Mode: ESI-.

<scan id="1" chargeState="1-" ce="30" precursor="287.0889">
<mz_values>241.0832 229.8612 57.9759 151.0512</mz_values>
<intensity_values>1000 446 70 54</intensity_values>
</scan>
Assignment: The ion is C11H15N2O7-. Confidence 0.92. tR 136 s.
Peaks:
- m/z 241.0832 C10H13N2O5- loss of CH2O2
- m/z 151.0512 C7H7N2O2-

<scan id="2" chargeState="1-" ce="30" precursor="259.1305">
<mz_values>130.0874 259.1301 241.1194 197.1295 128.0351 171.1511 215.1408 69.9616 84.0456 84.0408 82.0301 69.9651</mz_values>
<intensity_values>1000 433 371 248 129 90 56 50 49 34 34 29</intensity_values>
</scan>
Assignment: The ion is C11H19N2O5-. Likely class: Carboxylic acids and derivatives. Confidence 1.00. tR 138 s.
Peaks:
- m/z 259.1301 precursor
- m/z 241.1194 C11H17N2O4- loss of H2O
- m/z 215.1408 C10H19N2O3- loss of CO2
- m/z 197.1295 C10H17N2O2- loss of CH2O3
- m/z 171.1511 C9H19N2O- loss of C2O4
- m/z 130.0874 C6H12NO2-
- m/z 128.0351 C5H6NO3-
- m/z 84.0456 C4H6NO-

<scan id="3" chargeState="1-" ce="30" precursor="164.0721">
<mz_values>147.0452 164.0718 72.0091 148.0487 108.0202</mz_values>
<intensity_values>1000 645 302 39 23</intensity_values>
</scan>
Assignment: The ion is C9H10NO2-. Confidence 1.00. tR 143 s.
Peaks:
- m/z 164.0718 precursor
- m/z 147.0452 C9H7O2- loss of NH3
- m/z 72.0091 C2H2NO2- loss of C7H8

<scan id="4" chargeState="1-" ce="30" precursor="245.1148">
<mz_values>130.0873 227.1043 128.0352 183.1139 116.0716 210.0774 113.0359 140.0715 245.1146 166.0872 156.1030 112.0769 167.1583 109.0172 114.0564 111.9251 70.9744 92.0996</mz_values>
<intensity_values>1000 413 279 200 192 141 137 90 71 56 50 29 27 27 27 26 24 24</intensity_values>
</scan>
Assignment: C10H17N2O5-; most likely C10H18N2O5 as [M-H]-. No structure assigned. Confidence 0.97. tR 143 s.
Ranked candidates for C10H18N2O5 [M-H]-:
- aspartylleucine, CC(C)CC(NC(=O)C(N)CC(=O)O)C(=O)O, p=16%
- Asp-Ile, CCC(C)C(NC(=O)C(N)CC(=O)O)C(=O)O, p=14%
- not listed, p=70%
Peaks:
- m/z 245.1146 precursor
- m/z 227.1043 C10H15N2O4- loss of H2O
- m/z 210.0774 C10H12NO4- loss of H2O + NH3
- m/z 183.1139 C9H15N2O2- loss of CH2O3
- m/z 166.0872 C9H12NO2- loss of CH5NO3
- m/z 156.1030 C8H14NO2- loss of C2H3NO3
- m/z 140.0715 C7H10NO2-
- m/z 130.0873 C6H12NO2-
- m/z 128.0352 C5H6NO3-
- m/z 116.0716 C5H10NO2-
- m/z 113.0359 C4H5N2O2-

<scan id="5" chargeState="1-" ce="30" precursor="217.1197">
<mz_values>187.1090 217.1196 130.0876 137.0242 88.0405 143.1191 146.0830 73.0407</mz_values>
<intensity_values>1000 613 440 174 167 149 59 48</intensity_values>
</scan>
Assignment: The ion is C9H17N2O4-. Likely class: Carboxylic acids and derivatives. Confidence 1.00. tR 147 s.
Peaks:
- m/z 217.1196 precursor
- m/z 187.1090 C8H15N2O3- loss of CH2O
- m/z 146.0830 C6H12NO3- loss of C3H5NO
- m/z 143.1191 C7H15N2O- loss of C2H2O3
- m/z 130.0876 C6H12NO2- loss of C3H5NO2
- m/z 88.0405 C3H6NO2-
- m/z 73.0407 C2H5N2O-

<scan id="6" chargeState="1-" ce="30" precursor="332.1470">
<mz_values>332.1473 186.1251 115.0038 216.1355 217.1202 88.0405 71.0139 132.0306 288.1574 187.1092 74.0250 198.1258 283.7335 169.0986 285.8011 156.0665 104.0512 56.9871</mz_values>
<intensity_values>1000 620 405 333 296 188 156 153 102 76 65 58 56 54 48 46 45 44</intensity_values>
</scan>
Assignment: C13H22N3O7-; most likely C13H23N3O7 as [M-H]-. No structure assigned. Confidence 0.99. tR 148 s.
Peaks:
- m/z 332.1473 precursor
- m/z 288.1574 C12H22N3O5- loss of CO2
- m/z 217.1202 C9H17N2O4-
- m/z 216.1355 C9H18N3O3-
- m/z 187.1092 C8H15N2O3-
- m/z 186.1251 C8H16N3O2-
- m/z 169.0986 C8H13N2O2-
- m/z 156.0665 C7H10NO3-
- m/z 132.0306 C4H6NO4-
- m/z 115.0038 C4H3O4-
- m/z 104.0512 C7H6N-
- m/z 88.0405 C3H6NO2-
- m/z 74.0250 C2H4NO2-
- m/z 71.0139 C3H3O2-

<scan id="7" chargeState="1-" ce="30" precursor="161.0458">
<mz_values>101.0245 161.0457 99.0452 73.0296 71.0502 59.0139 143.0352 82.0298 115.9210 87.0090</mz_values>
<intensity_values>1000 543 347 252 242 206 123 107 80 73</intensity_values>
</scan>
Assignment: The ion is C6H9O5-. Confidence 1.00. tR 154 s.
Peaks:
- m/z 161.0457 precursor
- m/z 143.0352 C6H7O4- loss of H2O
- m/z 101.0245 C4H5O3- loss of C2H4O2
- m/z 99.0452 C5H7O2- loss of CH2O3
- m/z 87.0090 C3H3O3- loss of C3H6O2
- m/z 73.0296 C3H5O2- loss of C3H4O3
- m/z 71.0502 C4H7O- loss of C2H2O4
- m/z 59.0139 C2H3O2-

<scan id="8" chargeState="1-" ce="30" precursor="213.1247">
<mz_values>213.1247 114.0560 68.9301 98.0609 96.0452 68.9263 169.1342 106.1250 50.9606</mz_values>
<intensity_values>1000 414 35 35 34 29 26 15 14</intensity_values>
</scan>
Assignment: The ion is C10H17N2O3-. Likely class: Carboxylic acids and derivatives. Confidence 1.00. tR 159 s.
Peaks:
- m/z 213.1247 precursor
- m/z 169.1342 C9H17N2O- loss of CO2
- m/z 114.0560 C5H8NO2- loss of C5H9NO
- m/z 98.0609 C5H8NO-
- m/z 96.0452 C5H6NO-

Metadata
Acquired on: Thermo Scientific Q Exactive Plus
